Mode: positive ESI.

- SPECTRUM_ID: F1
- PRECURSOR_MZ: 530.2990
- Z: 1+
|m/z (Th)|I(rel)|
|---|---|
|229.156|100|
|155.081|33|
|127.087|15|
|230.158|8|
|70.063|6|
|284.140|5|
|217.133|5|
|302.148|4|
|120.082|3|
Ion C27H40N5O6+, likely [M+H]+ of C27H39N5O6; structure open. Likely class: Polypeptides. Confidence 0.99. RT 165 s.
Possible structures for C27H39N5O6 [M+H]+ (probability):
- CCC(C)C(NC(=O)C1CCCN1C(=O)C(Cc1ccccc1)NC(=O)C1CCCN1C(=O)CN)C(=O)O, p=49%
- CC(C)CC(NC(=O)C1CCCN1C(=O)C(Cc1ccccc1)NC(=O)C1CCCN1C(=O)CN)C(=O)O, p=21%
- other, p=30%
Assigned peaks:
- m/z 70.063 C4H8N+
- m/z 127.087 C6H11N2O+
- m/z 155.081 C7H11N2O2+
- m/z 217.133 C13H17N2O+
- m/z 229.156 C11H21N2O3+

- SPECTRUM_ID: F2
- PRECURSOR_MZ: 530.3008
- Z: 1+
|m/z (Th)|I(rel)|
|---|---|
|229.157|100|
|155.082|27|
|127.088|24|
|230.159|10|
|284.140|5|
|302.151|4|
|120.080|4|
Ion C27H40N5O6+, likely [M+H]+ of C27H39N5O6; structure open. Likely class: Polypeptides. Confidence 0.99. RT 167 s.
Possible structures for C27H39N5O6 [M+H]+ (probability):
- CCC(C)C(NC(=O)C1CCCN1C(=O)C(Cc1ccccc1)NC(=O)C1CCCN1C(=O)CN)C(=O)O, p=49%
- CC(C)CC(NC(=O)C1CCCN1C(=O)C(Cc1ccccc1)NC(=O)C1CCCN1C(=O)CN)C(=O)O, p=21%
- other, p=30%
Assigned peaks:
- m/z 127.088 C6H11N2O+
- m/z 155.082 C7H11N2O2+

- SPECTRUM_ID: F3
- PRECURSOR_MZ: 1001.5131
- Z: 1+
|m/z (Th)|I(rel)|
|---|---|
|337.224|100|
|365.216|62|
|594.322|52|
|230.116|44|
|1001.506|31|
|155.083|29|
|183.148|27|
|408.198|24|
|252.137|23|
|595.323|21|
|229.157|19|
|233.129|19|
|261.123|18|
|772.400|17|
Ion C50H69N10O12+, likely [M+H]+ of C50H68N10O12; structure open. Confidence 0.96. RT 168 s.
Possible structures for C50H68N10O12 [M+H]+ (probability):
- CCC(C)C(NC(=O)C1CCCN1C(=O)CNC(=O)C1CCCN1C(=O)C(Cc1ccccc1)NC(=O)C1CCCN1C(=O)C(N)Cc1ccc(O)cc1)C(=O)N1CCCC1C(=O)NC(CC(N)=O)C(=O)O, p=48%
- other, p=52%
Assigned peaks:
- m/z 155.083 C7H11N2O2+
- m/z 183.148 C10H19N2O+
- m/z 233.129 C13H17N2O2+
- m/z 1001.506 precursor

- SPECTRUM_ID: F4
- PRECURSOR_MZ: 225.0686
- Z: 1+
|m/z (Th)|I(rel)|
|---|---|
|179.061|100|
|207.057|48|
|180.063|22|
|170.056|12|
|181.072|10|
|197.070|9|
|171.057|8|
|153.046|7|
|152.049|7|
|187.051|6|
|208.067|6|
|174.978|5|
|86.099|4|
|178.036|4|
[M+H]+ of C13H8N2O2: phenazine-1-carboxylic acid, O=C(O)c1cccc2nc3ccccc3nc12. Likely class: Diazanaphthalenes. Confidence 0.97. RT 170 s.
Possible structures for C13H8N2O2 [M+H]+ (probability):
- phenazine-1-carboxylic acid, O=C(O)c1cccc2nc3ccccc3nc12, p=97%
- other, p=3%
Assigned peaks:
- m/z 152.049 C11H6N+ loss of C2H3NO2
- m/z 171.057 C10H7N2O+ loss of C3H2O
- m/z 179.061 C12H7N2+ loss of CH2O2
- m/z 187.051 C10H7N2O2+ loss of C3H2
- m/z 197.070 C12H9N2O+ loss of CO
- m/z 207.057 C13H7N2O+ loss of H2O

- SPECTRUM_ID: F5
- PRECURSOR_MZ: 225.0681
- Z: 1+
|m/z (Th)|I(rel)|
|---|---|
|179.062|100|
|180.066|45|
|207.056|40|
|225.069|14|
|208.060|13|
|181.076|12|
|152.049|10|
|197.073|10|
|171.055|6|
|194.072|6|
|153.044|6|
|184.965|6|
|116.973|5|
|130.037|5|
[M+H]+ of C13H8N2O2: phenazine-1-carboxylic acid, O=C(O)c1cccc2nc3ccccc3nc12. Likely class: Diazanaphthalenes. Confidence 0.95. RT 172 s.
Possible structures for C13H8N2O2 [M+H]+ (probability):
- phenazine-1-carboxylic acid, O=C(O)c1cccc2nc3ccccc3nc12, p=95%
- other, p=5%
Assigned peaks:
- m/z 152.049 C11H6N+ loss of C2H3NO2
- m/z 171.055 C10H7N2O+ loss of C3H2O
- m/z 179.062 C12H7N2+ loss of CH2O2
- m/z 181.076 C12H9N2+ loss of CO2
- m/z 197.073 C12H9N2O+ loss of CO
- m/z 207.056 C13H7N2O+ loss of H2O

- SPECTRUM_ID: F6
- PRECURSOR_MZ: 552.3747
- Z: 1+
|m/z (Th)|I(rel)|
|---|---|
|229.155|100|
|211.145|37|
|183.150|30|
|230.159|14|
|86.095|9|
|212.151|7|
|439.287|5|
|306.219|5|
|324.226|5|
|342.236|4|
Ion C28H50N5O6+, likely [M+H]+ of C28H49N5O6; structure open. Likely class: Carboxylic acids and derivatives. Confidence 0.96. RT 176 s.
Possible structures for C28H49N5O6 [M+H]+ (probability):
- CC(C)CC(N)C(=O)N1CCCC1C(=O)NC(CC(C)C)C(=O)N1CCCC1C(=O)NC(CC(C)C)C(=O)O, p=33%
- CCC(C)C(N)C(=O)N1CCCC1C(=O)NC(C(=O)N1CCCC1C(=O)NC(C(=O)O)C(C)CC)C(C)CC (in silico), p=10%
- other, p=57%
Assigned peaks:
- m/z 86.095 C5H12N+
- m/z 183.150 C10H19N2O+
- m/z 211.145 C11H19N2O2+
- m/z 229.155 C11H21N2O3+
- m/z 306.219 C17H28N3O2+
- m/z 439.287 C22H39N4O5+

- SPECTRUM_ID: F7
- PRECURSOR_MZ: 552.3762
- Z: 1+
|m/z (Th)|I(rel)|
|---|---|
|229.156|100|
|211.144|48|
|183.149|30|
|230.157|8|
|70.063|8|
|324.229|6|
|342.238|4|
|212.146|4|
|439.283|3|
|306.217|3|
Ion C28H50N5O6+, likely [M+H]+ of C28H49N5O6; structure open. Likely class: Carboxylic acids and derivatives. Confidence 0.97. RT 178 s.
Possible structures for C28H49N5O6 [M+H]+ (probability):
- CC(C)CC(N)C(=O)N1CCCC1C(=O)NC(CC(C)C)C(=O)N1CCCC1C(=O)NC(CC(C)C)C(=O)O, p=33%
- CCC(C)C(N)C(=O)N1CCCC1C(=O)NC(C(=O)N1CCCC1C(=O)NC(C(=O)O)C(C)CC)C(C)CC (in silico), p=10%
- other, p=57%
Assigned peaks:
- m/z 70.063 C4H8N+
- m/z 183.149 C10H19N2O+
- m/z 211.144 C11H19N2O2+
- m/z 324.229 C17H30N3O3+

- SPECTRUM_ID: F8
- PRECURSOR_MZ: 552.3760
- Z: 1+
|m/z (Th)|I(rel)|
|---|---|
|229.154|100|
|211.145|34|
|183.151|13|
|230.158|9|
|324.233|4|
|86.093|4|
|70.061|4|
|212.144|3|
Ion C28H50N5O6+, likely [M+H]+ of C28H49N5O6; structure open. Confidence 0.96. RT 180 s.
Possible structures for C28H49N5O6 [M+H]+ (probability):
- CC(C)CC(N)C(=O)N1CCCC1C(=O)NC(CC(C)C)C(=O)N1CCCC1C(=O)NC(CC(C)C)C(=O)O, p=33%
- CCC(C)C(N)C(=O)N1CCCC1C(=O)NC(C(=O)N1CCCC1C(=O)NC(C(=O)O)C(C)CC)C(C)CC (in silico), p=10%
- other, p=57%
Assigned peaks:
- m/z 183.151 C10H19N2O+
- m/z 211.145 C11H19N2O2+
- m/z 229.154 C11H21N2O3+

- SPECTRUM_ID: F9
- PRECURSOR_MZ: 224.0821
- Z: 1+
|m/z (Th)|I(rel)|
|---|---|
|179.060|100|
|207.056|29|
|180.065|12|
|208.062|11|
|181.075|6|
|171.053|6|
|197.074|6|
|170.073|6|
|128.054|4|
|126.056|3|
[M+H]+ of C13H9N3O: phenazine-1-carboxamide, NC(=O)c1cccc2nc3ccccc3nc12. Likely class: Diazanaphthalenes. Confidence 0.95. RT 180 s.
Possible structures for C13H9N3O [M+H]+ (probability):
- phenazine-1-carboxamide, NC(=O)c1cccc2nc3ccccc3nc12, p=95%
- other, p=5%
Assigned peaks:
- m/z 179.060 C12H7N2+ loss of CH3NO
- m/z 181.075 C12H9N2+ loss of HNCO
- m/z 207.056 C13H7N2O+ loss of NH3

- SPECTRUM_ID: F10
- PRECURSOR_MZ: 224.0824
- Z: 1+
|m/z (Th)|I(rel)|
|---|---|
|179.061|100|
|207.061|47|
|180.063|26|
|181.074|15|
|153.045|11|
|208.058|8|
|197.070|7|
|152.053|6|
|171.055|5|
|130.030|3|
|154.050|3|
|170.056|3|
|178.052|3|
Ion C13H10N3O+, likely [M+H]+ of C13H9N3O; structure open. Likely class: Diazanaphthalenes. Confidence 0.95. RT 182 s.
Possible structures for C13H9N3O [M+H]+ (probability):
- phenazine-1-carboxamide, NC(=O)c1cccc2nc3ccccc3nc12, p=26%
- other, p=74%
Assigned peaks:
- m/z 171.055 C10H7N2O+ loss of C3H3N
- m/z 179.061 C12H7N2+ loss of CH3NO
- m/z 197.070 C12H9N2O+ loss of HCN

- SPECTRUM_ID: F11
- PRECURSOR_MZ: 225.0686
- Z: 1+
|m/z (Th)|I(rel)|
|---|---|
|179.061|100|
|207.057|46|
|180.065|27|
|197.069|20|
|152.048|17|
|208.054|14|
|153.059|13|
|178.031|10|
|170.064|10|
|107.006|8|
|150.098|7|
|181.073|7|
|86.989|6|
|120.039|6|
[M+H]+ of C13H8N2O2: phenazine-1-carboxylic acid, O=C(O)c1cccc2nc3ccccc3nc12. Likely class: Diazanaphthalenes. Confidence 0.93. RT 186 s.
Possible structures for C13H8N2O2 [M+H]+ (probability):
- phenazine-1-carboxylic acid, O=C(O)c1cccc2nc3ccccc3nc12, p=93%
- other, p=7%
Assigned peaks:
- m/z 152.048 C11H6N+ loss of C2H3NO2
- m/z 179.061 C12H7N2+ loss of CH2O2
- m/z 197.069 C12H9N2O+ loss of CO
- m/z 207.057 C13H7N2O+ loss of H2O

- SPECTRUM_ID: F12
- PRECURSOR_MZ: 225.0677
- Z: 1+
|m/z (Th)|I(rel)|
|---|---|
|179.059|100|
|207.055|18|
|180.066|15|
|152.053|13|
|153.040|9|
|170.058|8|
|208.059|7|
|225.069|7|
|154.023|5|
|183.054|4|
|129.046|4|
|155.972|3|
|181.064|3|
[M+H]+ of C13H8N2O2: phenazine-1-carboxylic acid, O=C(O)c1cccc2nc3ccccc3nc12. Likely class: Diazanaphthalenes. Confidence 0.93. RT 193 s.
Possible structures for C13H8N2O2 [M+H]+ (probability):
- phenazine-1-carboxylic acid, O=C(O)c1cccc2nc3ccccc3nc12, p=93%
- other, p=7%
Assigned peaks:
- m/z 179.059 C12H7N2+ loss of CH2O2
- m/z 183.054 C11H7N2O+ loss of C2H2O
- m/z 207.055 C13H7N2O+ loss of H2O

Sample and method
Species: Pseudomonas aeruginosa
Instrument: microTOF LC
Study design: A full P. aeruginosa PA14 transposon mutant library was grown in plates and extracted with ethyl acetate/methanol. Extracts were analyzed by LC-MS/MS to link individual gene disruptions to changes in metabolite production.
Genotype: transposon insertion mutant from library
Strain: PA14
Extract: ethyl acetate/methanol
Project: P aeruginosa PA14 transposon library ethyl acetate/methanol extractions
Tags: proteomics
